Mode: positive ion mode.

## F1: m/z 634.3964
149.096:12[C10H13O+] 157.101:7[C12H13+] 253.195:43[C19H25+] 254.199:8 271.206:17[C19H27O+] 433.258:13[C25H37O6+] 545.346:20[C32H49O7+ (loss of C3H7NO2)] 546.350:7 556.363:7[C33H50NO6+ (loss of C2H6O3)] 574.373:100[C33H52NO7+ (loss of C2H4O2)] 575.376:40 576.382:8 616.384:11[C35H54NO8+ (loss of H2O)] 634.394:38[precursor]
ID: Likely formula C35H55NO9 ([M+H]+, ion C35H56NO9+). Likely class: Steroids and steroid derivatives. (p = 0.97). Retention 2.6 min.
Candidates for C35H55NO9 [M+H]+, with the chance of each: CC(=O)OC1CC(C)CNC12OC1CC3C4CC=C5CC(OC6OC(CO)C(O)C(O)C6O)CCC5(C)C4CCC3(C)C1C2C (in silico) 0.19; other 0.81

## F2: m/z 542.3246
86.099:4 104.107:34[C5H14NO+] 105.108:3 146.981:27[C2H5NaO4P+] 165.094:3 184.077:5[C12H10NO+] 337.275:17[C21H37O3+] 338.283:3 439.218:4 473.199:4 483.248:100[C23H41NaO7P+ (loss of C3H9N)] 484.252:25 485.257:7 542.319:9[precursor]
ID: The ion is C26H50NNaO7P+. Likely class: Glycerophospholipids. (p = 0.99). Retention 6.6 min.

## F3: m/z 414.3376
126.127:4[C8H16N+] 133.101:4[C10H13+] 147.117:6[C11H15+] 157.101:9[C12H13+] 159.118:6 175.112:4[C12H15O+] 197.134:3 253.195:25[C19H25+] 254.199:5 271.205:19[C19H27O+] 272.212:4 396.326:26[C27H42NO+ (loss of H2O)] 397.329:7 414.336:100[precursor]
ID: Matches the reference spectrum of Solasodine. Formula C27H43NO2, ion [M+H]+, structure CC1CCC2(NC1)OC1CC3C4CC=C5CC(O)CCC5(C)C4CCC3(C)C1C2C. Compound class: Lipids and lipid-like molecules > Steroids and steroid derivatives. Retention 4.2 min.

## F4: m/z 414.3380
121.101:3[C9H13+] 126.127:3[C8H16N+] 145.101:3[C11H13+] 147.117:6[C11H15+] 157.102:10[C12H13+] 159.117:7[C12H15+] 175.112:5[C12H15O+] 253.196:26[C19H25+] 254.198:5 271.206:17[C19H27O+] 272.210:3 396.327:24[C27H42NO+ (loss of H2O)] 397.330:7 414.337:100[precursor]
ID: Putatively Solasodine (C27H43NO2, [M+H]+): CC1CCC2(NC1)OC1CC3C4CC=C5CC(O)CCC5(C)C4CCC3(C)C1C2C. Belongs to Lipids and lipid-like molecules / Steroids and steroid derivatives. Retention 2.7 min.

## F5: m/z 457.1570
85.029:47 97.029:73[C5H5O2+] 109.029:26[C6H5O2+] 115.040:65[C5H7O3+] 127.039:67[C6H7O3+] 133.050:27[C5H9O4+] 145.049:100[C6H9O4+] 146.053:10 163.061:23[C6H11O5+] 199.076:32[C13H11O2+] 200.081:10 223.061:9[C11H11O5+] 241.070:18[C11H13O6+] 259.083:9
ID: The ion is C17H29O14+. Likely class: Organooxygen compounds. (p = 0.97). Retention 2.7 min.

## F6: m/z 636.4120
149.096:11[C10H13O+] 161.133:6[C12H17+] 255.211:39[C19H27+] 256.215:7 273.222:7[C19H29O+] 435.274:27[C25H39O6+] 436.278:8 547.363:18[C32H51O7+ (loss of C3H7NO2)] 558.379:6[C33H52NO6+ (loss of C2H6O3)] 576.389:100[C33H54NO7+ (loss of C2H4O2)] 577.392:38 578.396:7 618.400:10[C35H56NO8+ (loss of H2O)] 636.410:43[precursor]
ID: Likely formula C35H57NO9 ([M+H]+, ion C35H58NO9+). Likely class: Steroids and steroid derivatives. (p = 0.95). Retention 2.7 min.
Candidates for C35H57NO9 [M+H]+, with the chance of each: CC(=O)OC1CC(C)CNC12OC1CC3C4CCC5CC(OC6OC(CO)C(O)C(O)C6O)CCC5(C)C4CCC3(C)C1C2C (in silico) 0.19; other 0.81

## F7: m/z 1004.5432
241.069:1 255.209:1 256.214:1 259.082:1[C11H15O7+] 273.221:2[C19H29O+] 295.105:1[C14H17NO6+•] 398.340:2 416.353:6[C27H46NO2+] 417.356:2 435.278:1[C28H37NO3+•] 578.415:1 986.541:2 1002.523:1 1004.540:100[precursor]
ID: Likely formula C49H81NO20 ([M+H]+, ion C49H82NO20+). Likely class: Steroids and steroid derivatives. (p = 0.92). Retention 2.9 min.

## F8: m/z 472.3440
131.085:8[C10H11+] 149.097:14[C10H13O+] 161.134:22 163.111:7 271.207:100[C19H27O+] 272.212:16 383.300:17 384.302:10[C26H40O2+•] 394.309:16[C27H40NO+ (loss of C2H6O3)] 395.308:8 412.320:79[C27H42NO2+ (loss of C2H4O2)] 413.325:14 454.334:6[C29H44NO3+ (loss of H2O)] 472.342:18[precursor]
ID: The ion is C29H46NO4+. Likely class: Steroids and steroid derivatives. (p = 0.99). Retention 4.8 min.

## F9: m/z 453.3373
119.084:33 121.102:40[C9H13+] 133.101:48[C10H13+] 145.101:25[C11H13+] 147.118:24[C11H15+] 159.118:59[C12H15+] 173.135:32 175.148:26[C13H19+] 187.147:45[C14H19+] 189.164:66[C14H21+] 201.164:100[C15H21+] 213.165:35[C16H21+] 215.180:33[C16H23+] 219.176:29[C15H23O+]
ID: The ion is C30H45O3+. Likely class: Prenol lipids. (p = 1.00). Retention 5.3 min.

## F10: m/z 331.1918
173.061:19 187.077:9 191.108:29[C12H15O2+] 197.096:26[C14H13O+] 203.107:9[C13H15O2+] 205.124:9 215.108:100[C14H15O2+] 216.112:16 217.122:10[C14H17O2+] 225.128:26[C16H17O+] 229.124:17 243.139:20[C16H19O2+ (loss of C4H8O2)] 267.174:35[C19H23O+ (loss of CH2O2 + H2O)] 285.186:41[C19H25O2+ (loss of CH2O2)]
ID: [M+H]+ of carnosol (C20H26O4); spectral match. CC(C)c1cc2c(c(O)c1O)C13CCCC(C)(C)C1CC2OC3=O. Compound class: Prenol lipids. Retention 6.3 min.

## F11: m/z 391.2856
145.101:55[C11H13+] 147.117:16[C11H15+] 149.133:23[C11H17+] 159.118:15[C12H15+] 161.132:12[C12H17+] 199.148:32[C15H19+] 201.163:23 213.164:22[C16H21+] 215.179:25[C16H23+] 227.180:17[C17H23+] 309.258:100[C23H33+ (loss of CH6O4)] 310.259:19 337.253:17[C24H33O+ (loss of 3 H2O)] 355.262:42[C24H35O2+ (loss of 2 H2O)]
ID: Neutral formula C24H38O4 ([M+H]+); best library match 12-Ketolithocholic acid, SMILES CC(CCC(=O)O)C1CCC2C3CCC4CC(O)CCC4(C)C3CC(=O)C12C. Class: Lipids and lipid-like molecules > Steroids and steroid derivatives. Retention 5.5 min.

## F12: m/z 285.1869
154.076:14 169.113:13 173.060:34[C11H9O2+] 182.074:14[C13H10O+•] 187.072:16 191.108:34[C12H15O2+ (loss of C7H10)] 197.098:18 197.133:14[C15H17+ (loss of C4H8O2)] 200.083:35[C13H12O2+•] 215.108:100[C14H15O2+ (loss of C5H10)] 216.112:13 225.127:25[C16H17O+ (loss of C3H8O)] 239.145:14 267.175:17[C19H23O+ (loss of H2O)]
ID: The ion is C19H25O2+. (p = 1.00). Retention 6.3 min.

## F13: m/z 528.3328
135.116:14[C10H15+] 147.116:12[C11H15+] 154.050:13[C7H8NO3+] 161.132:13[C12H17+] 175.147:14 201.164:14[C15H21+] 215.180:29[C16H23+] 229.159:18[C16H21O+] 236.092:35[C12H14NO4+] 321.257:26[C24H33+] 339.268:52[C24H35O+] 340.273:18 492.313:100[C31H42NO4+ (loss of 2 H2O)] 493.316:33
ID: Likely formula C31H45NO6 ([M+H]+, ion C31H46NO6+). Likely class: Steroids and steroid derivatives. (p = 0.98). Retention 6.4 min.
Candidates for C31H45NO6 [M+H]+, with the chance of each: CC(CCC(=O)Nc1ccc(O)c(C(=O)O)c1)C1CCC2C3CCC4CC(O)CCC4(C)C3CC(O)C12C (in silico) 0.18; CC(CCC(=O)Nc1ccc(O)c(C(=O)O)c1)C1CCC2C3C(O)CC4CC(O)CCC4(C)C3CCC12C 0.06; other 0.76

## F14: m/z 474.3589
107.087:14 149.096:15[C10H13O+] 161.134:34 163.113:9[C11H15O+] 255.212:25[C19H27+] 273.222:81[C19H29O+] 274.226:27 385.309:24[C26H41O2+ (loss of C3H7NO2)] 396.327:20[C27H42NO+ (loss of C2H6O3)] 397.335:9 414.337:100[C27H44NO2+ (loss of C2H4O2)] 415.341:31 456.348:12[C29H46NO3+ (loss of H2O)] 474.352:19
ID: The ion is C29H48NO4+. Likely class: Steroids and steroid derivatives. (p = 1.00). Retention 4.4 min.

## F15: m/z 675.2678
497.182:1 555.188:4 556.189:2 557.202:2 573.203:2[C33H26FN6O3+] 617.223:2[C34H27F2N8O2+ (loss of C3H6O)] 643.244:4 644.246:4[C36H30F2N8O2+•] 645.240:4 646.240:2[C36H30F2N7O3+ (loss of CH3N)] 660.241:15[C36H30F2N8O3+•] 661.247:8[C36H31F2N8O3+ (loss of CH2)] 662.247:4 675.266:100[precursor]
ID: Level 4: C37H32F2N8O3 | [M+H]+. Retention 5.1 min.

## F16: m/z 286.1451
115.054:20[C9H7+] 135.044:24[C8H7O2+] 136.048:2 143.049:24[C10H7O+] 144.053:3 151.099:2 159.045:6 171.045:21[C11H7O2+] 172.049:2 173.060:10[C11H9O2+ (*C=CC=Cc1ccc2c(c1)OCO2)] 201.055:100[C12H9O3+ (*C(=O)C=CC=Cc1ccc2c(c1)OCO2)] 202.058:12 286.144:7[precursor]
ID: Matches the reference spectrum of Piperine. Formula C17H19NO3, ion [M+H]+, structure O=C(C=CC=Cc1ccc2c(c1)OCO2)N1CCCCC1. (Alkaloids and derivatives). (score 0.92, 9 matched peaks). Retention 5.2 min.

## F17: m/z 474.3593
131.086:8[C10H11+] 149.096:19[C10H13O+] 161.133:28[C12H17+] 163.112:11[C11H15O+] 255.212:30[C19H27+] 273.222:100[C19H29O+] 274.225:21 385.311:29[C26H41O2+ (loss of C3H7NO2)] 386.314:8 396.327:14[C27H42NO+ (loss of C2H6O3)] 414.337:92[C27H44NO2+ (loss of C2H4O2)] 415.340:26 456.347:12[C29H46NO3+ (loss of H2O)] 474.358:25[precursor]
ID: The ion is C29H48NO4+. Likely class: Steroids and steroid derivatives. (p = 0.99). Retention 2.7 min.

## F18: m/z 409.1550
165.013:27 170.061:49[C11H8NO+] 176.035:18[C9H6NO3+] 206.038:100[C11H9ClNO+] 208.036:26[C7H11ClNO4+] 208.063:80[C13H8N2O+•] 220.052:63[C12H11ClNO+] 222.051:24 238.062:54[C12H13ClNO2+] 248.045:21[C10H13ClO5+•] 260.048:30[C14H11ClNO2+] 288.043:17 294.092:25[C18H15ClN2+•] 334.084:63[C17H17ClNO4+ (*C1=C(C(=O)OCC)C(c2ccccc2Cl)C(C(=O)OC)=C(C)N1)]
ID: amlodipine, CCOC(=O)C1=C(COCCN)NC(C)=C(C(=O)OC)C1c1ccccc1Cl; C20H25ClN2O5, [M+H]+. No standard was run. (p = 0.97). Retention 3.6 min.
Candidates for C20H25ClN2O5 [M+H]+, with the chance of each: amlodipine, CCOC(=O)C1=C(COCCN)NC(C)=C(C(=O)OC)C1c1ccccc1Cl 0.97; other 0.03

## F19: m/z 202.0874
91.055:4 103.054:30[C8H7+ (loss of C4H5NO2)] 115.054:27[C9H7+ (loss of C3H5NO2)] 116.060:6 117.070:48[C9H9+ (loss of C3H3NO2)] 118.073:5 127.054:23[C10H7+ (loss of C2H5NO2)] 131.050:3 144.058:5 145.064:100[C10H9O+ (loss of C2H3NO)] 146.068:15 155.033:3 155.060:79 156.064:11
ID: The ion is C12H12NO2+. Likely class: Naphthalenes. (p = 1.00). Retention 3.7 min.

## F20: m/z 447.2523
93.071:13[C7H9+] 95.086:20[C7H11+] 107.086:14[C8H11+] 109.101:18[C8H13+] 113.001:49[CH6O4P+] 121.102:17[C9H13+] 123.117:12[C9H15+] 133.102:11[C10H13+] 135.118:13[C10H15+] 149.129:11 169.026:16[C4H10O5P+] 261.223:19[C18H29O+] 335.258:100[C21H35O3+] 336.262:17
ID: Likely formula C22H39O7P ([M+H]+, ion C22H40O7P+). Likely class: Glycerophospholipids. (p = 0.96). Retention 6.6 min.
Candidates for C22H39O7P [M+H]+, with the chance of each: CCC=CCC=CCC=CCCCCCCCC(=O)OCC(O)COP(=O)(O)OC (in silico) 0.11; CCC=CCC=CCC=CCCCCCCCC(=O)OC(CO)COP(=O)(O)OC (in silico) 0.04; other 0.85

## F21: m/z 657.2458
162.056:11[C9H8NO2+] 201.057:13 270.110:27[C13H18O6+•] 293.084:21[C21H11NO+•] 307.100:31[C22H13NO+•] 308.101:12 323.089:11[C14H15N2O7+] 325.106:100[C19H17O5+] 326.112:30 351.086:67[C20H15O6+] 352.111:13[C27H14N+] 380.113:32[C21H18NO6+] 460.180:27 486.154:19[C28H24NO7+]
ID: Likely formula C36H36N2O10 ([M+H]+, ion C36H37N2O10+). (p = 0.96). Retention 2.7 min.
Candidates for C36H36N2O10 [M+H]+, with the chance of each: COc1cc(C2Oc3c(OC)cc(C=CC(=O)NCC(O)c4ccc(O)cc4)cc3C2C(=O)NCC(O)c2ccc(O)cc2)ccc1O (in silico) 0.20; other 0.80

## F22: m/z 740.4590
114.093:1 145.049:3[C6H9O4+] 147.116:1[C11H15+] 161.133:2[C12H17+] 163.061:1[C6H11O5+] 251.092:1[C13H15O5+] 255.211:11[C19H27+] 256.214:2 273.222:3[C19H29O+] 416.360:1 597.329:1[C31H49O11+] 722.446:6[C39H64NO11+ (loss of H2O)] 723.449:3 740.457:100[precursor]
ID: Likely formula C39H65NO12 ([M+H]+, ion C39H66NO12+). Likely class: Steroids and steroid derivatives. (p = 0.92). Retention 2.9 min.
Candidates for C39H65NO12 [M+H]+, with the chance of each: gamma-Tomatine, CC1CCC2(NC1)OC1CC3C4CCC5CC(OC6OC(CO)C(OC7OC(CO)C(O)C(O)C7O)C(O)C6O)CCC5(C)C4CCC3(C)C1C2C 0.30; CC1CCC2(NC1)OC1CC3C4CCC5CC(OC6OC(CO)C(O)C(O)C6OC6OC(CO)C(O)C(O)C6O)CCC5(C)C4CCC3(C)C1C2C (in silico) 0.04; other 0.66

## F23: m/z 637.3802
91.039:8[C3H7O3+] 95.086:9[C7H11+] 97.029:7[C5H5O2+] 99.043:7 115.041:9 127.040:13[C6H7O3+] 145.049:8[C6H9O4+] 183.065:11[C9H11O4+] 239.237:24[C16H31O+] 257.249:7[C16H33O2+] 313.273:100[C19H37O3+] 314.277:22 457.310:11 595.257:9
ID: The ion is C31H57O13+. (p = 0.96). Retention 6.6 min.
Candidates for C31H56O13 [M+H]+, with the chance of each: COC(=O)CCCCCCCC=CCCCCCCC(C)OC1OC(CO)C(O)C(O)C1OC1OC(CO)C(O)C(O)C1O 0.19; COC(=O)CCCCCCCC=CCCCCCCCCOC1OC(CO)C(O)C(O)C1OC1OC(CO)C(O)C(O)C1O 0.11; other 0.70

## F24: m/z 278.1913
91.055:21[C7H7+] 105.070:34[C8H9+] 117.070:47[C9H9+] 129.070:19[C10H9+] 155.085:26[C12H11+] 178.078:30[C14H10+•] 179.086:37[C14H11+ (loss of C6H13N)] 191.086:100[C15H11+ (loss of C5H13N)] 192.092:27 203.086:33 204.093:36[C16H12+•] 205.101:58[C16H13+ (loss of C4H11N)] 218.109:71[C17H14+•] 233.133:56[C18H17+ (loss of C2H7N)]
ID: The ion is C20H24N+. Likely class: Dibenzocycloheptenes. (p = 1.00). Retention 3.8 min.

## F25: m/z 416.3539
114.092:2[C6H12NO+] 124.112:1[C8H14N+] 126.128:2[C8H16N+] 147.117:3[C11H15+] 159.117:3[C12H15+] 161.133:19[C12H17+] 162.136:3 255.211:15[C19H27+] 256.215:3 273.221:19[C19H29O+] 274.225:4 398.342:18[C27H44NO+ (loss of H2O)] 399.345:5 416.352:100[precursor]
ID: Tomatidine, C27H45NO2, [M+H]+, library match (level 2). SMILES CC1CCC2(NC1)OC1CC3C4CCC5CC(O)CCC5(C)C4CCC3(C)C1C2C. Class: Lipids and lipid-like molecules > Steroids and steroid derivatives. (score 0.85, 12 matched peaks). Retention 2.8 min.

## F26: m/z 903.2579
145.036:8 167.034:11[C8H7O4+] 177.056:51[C10H9O3+] 178.058:8 207.064:9[C11H11O4+] 245.086:7 273.080:6 287.054:100[C15H11O6+] 288.056:19 289.064:6 291.085:32 449.106:7 622.031:6 900.496:12
ID: Likely formula C42H46O22 ([M+H]+, ion C42H47O22+). Likely class: Flavonoids. (p = 0.90). Retention 2.3 min.
Candidates for C42H46O22 [M+H]+, with the chance of each: COc1cc(C=CC(=O)OCC2(O)COC(OC3C(Oc4c(-c5ccc(O)cc5)oc5cc(O)cc(O)c5c4=O)OC(COC4OC(C)C(O)C(O)C4O)C(O)C3O)C2O)ccc1O (in silico) 0.21; other 0.79

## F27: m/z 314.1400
89.039:4[C7H5+] 91.056:5 93.072:6 103.055:13[C8H7+] 117.033:25[C8H5O+] 121.065:56[C8H9O+ (*CCc1ccc(O)cc1)] 122.069:4 134.037:4 145.029:94[C9H5O2+] 146.031:10 149.060:19[C9H9O2+ (*C=Cc1ccc(O)c(OC)c1)] 150.065:2 177.055:100[C10H9O3+ feruloyl acylium] 178.058:12
ID: Putatively feruloyltyramine (C18H19NO4, [M+H]+): c1(O)ccc(C=CC(=O)NCCc2ccc(O)cc2)cc1OC. (Benzenoids / Phenols). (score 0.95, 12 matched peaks). Retention 2.6 min.

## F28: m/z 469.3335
107.087:34 119.087:36 133.104:36 145.101:53[C11H13+] 159.118:48 173.132:43[C13H17+] 185.134:60[C14H17+] 187.148:76[C14H19+] 197.133:30[C15H17+] 199.150:49 201.165:100[C15H21+] 203.144:56[C14H19O+] 219.175:44[C15H23O+] 405.317:39[C29H41O+ (loss of CH2O2 + H2O)]
ID: The ion is C30H45O4+. Likely class: Prenol lipids. (p = 1.00). Retention 4.1 min.

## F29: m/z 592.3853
140.107:54[C8H14NO+] 141.111:9 147.115:8 159.117:10[C12H15+] 161.132:21[C12H17+] 255.211:100[C19H27+] 256.214:15 273.217:14 435.274:26[C25H39O6+] 436.279:7 546.383:8 574.375:25[C33H52NO7+ (loss of H2O)] 575.380:20[C33H53NO7+•] 592.379:8[precursor]
ID: Likely formula C33H53NO8 ([M+H]+, ion C33H54NO8+). Likely class: Steroids and steroid derivatives. (p = 0.90). Retention 2.5 min.
Candidates for C33H53NO8 [M+H]+, with the chance of each: CC1CNC2(OC3CC4C5CCC6CC(OC7OC(CO)C(O)C(O)C7O)CCC6(C)C5CCC4(C)C3C2C)C(=O)C1 (in silico) 0.11; CC1CN=C(C(C)C2CCC3C4CC(O)C5CC(OC6OC(CO)C(O)C(O)C6O)CCC5(C)C4CCC23C)CC1=O (in silico) 0.04; other 0.85

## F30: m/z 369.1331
117.033:14 145.029:75[C9H5O2+] 146.033:12 149.063:10 151.076:7[C9H11O2+] 161.060:21[C10H9O2+] 177.055:100[C10H9O3+] 178.057:11 219.064:8 225.090:13 253.086:30[C16H13O3+] 254.091:14 285.112:23[C17H17O4+ (loss of C4H4O2)] 286.113:8
ID: [M+H]+, C21H20O6, COc1cc(C=CC(=O)CC(=O)C=Cc2ccc(O)c(OC)c2)ccc1O, curcumin [level 2] The spectrum does not separate it from COc1cc(C=CC(=O)C=C(O)C=Cc2ccc(O)c(OC)c2)ccc1O. (Phenylpropanoids and polyketides / Diarylheptanoids). Retention 5.4 min.

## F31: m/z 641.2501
121.064:7[C8H9O+] 177.055:5[C10H9O3+] 201.054:16[C12H9O3+] 265.086:12[C17H13O3+] 293.081:27[C18H13O4+] 307.096:37[C19H15O4+] 308.100:7 323.091:9[C19H15O5+] 325.108:100[C19H17O5+] 326.111:23 351.087:78[C20H15O6+] 352.092:16 462.193:12[C27H28NO6+] 602.023:10
ID: Likely formula C36H36N2O9 ([M+H]+, ion C36H37N2O9+). Likely class: 2-arylbenzofuran flavonoids. (p = 0.99). Retention 3.4 min.
Candidates for C36H36N2O9 [M+H]+, with the chance of each: COc1cc(C2Oc3c(OC)cc(C=CC(=O)NCCc4ccc(O)cc4)cc3C2C(=O)NCC(O)c2ccc(O)cc2)ccc1O (in silico) 0.15; other 0.85

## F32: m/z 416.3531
114.092:2[C6H12NO+] 124.112:2[C8H14N+] 126.128:3[C8H16N+] 147.117:4[C11H15+] 159.117:3[C12H15+] 161.133:24[C12H17+] 162.136:3 255.211:17[C19H27+] 256.215:3 273.222:21[C19H29O+] 274.225:4 398.342:20[C27H44NO+ (loss of H2O)] 399.344:6 416.352:100[precursor]
ID: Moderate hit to Tomatidine, CC1CCC2(NC1)OC1CC3C4CCC5CC(O)CCC5(C)C4CCC3(C)C1C2C; C27H45NO2 as [M+H]+. The formula is firmer than the structure. Belongs to Lipids and lipid-like molecules > Steroids and steroid derivatives. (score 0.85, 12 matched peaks). Retention 4.5 min.

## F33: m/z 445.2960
165.127:25[C11H17O+] 173.097:22[C12H13O+] 181.122:18[C11H17O2+] 183.116:17[C14H15+] 185.132:18[C14H17+] 227.143:34[C16H19O+] 265.159:19 283.171:20 301.179:25[C19H25O3+] 331.226:26[C21H31O3+] 391.262:19[C27H35O2+ (loss of 3 H2O)] 409.273:50[C27H37O3+ (loss of 2 H2O)] 427.284:100[C27H39O4+ (loss of H2O)] 428.289:26
ID: Likely formula C27H40O5 ([M+H]+, ion C27H41O5+). (p = 0.88). Retention 5.7 min.
Candidates for C27H40O5 [M+H]+, with the chance of each: CC1CCC2(OC1)OC1CC3C4CCC5=CC(O)C(O)CC5(C)C4CC(=O)C3(C)C1C2C 0.10; CC1CCC2(OC1)OC1CC3C4CCC5CC(=O)CCC5(C)C4CC(=O)C3(C)C1(O)C2C 0.05; other 0.85

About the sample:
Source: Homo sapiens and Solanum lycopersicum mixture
Mass spectrometer: maXis
Sample metadata: material: mixture of human serum (NIST SRM 1950), human fecal extracts and tomato seedling extract; extract: 70/30 methanol/water, SPE Oasis HLB; serum percent: 0
Data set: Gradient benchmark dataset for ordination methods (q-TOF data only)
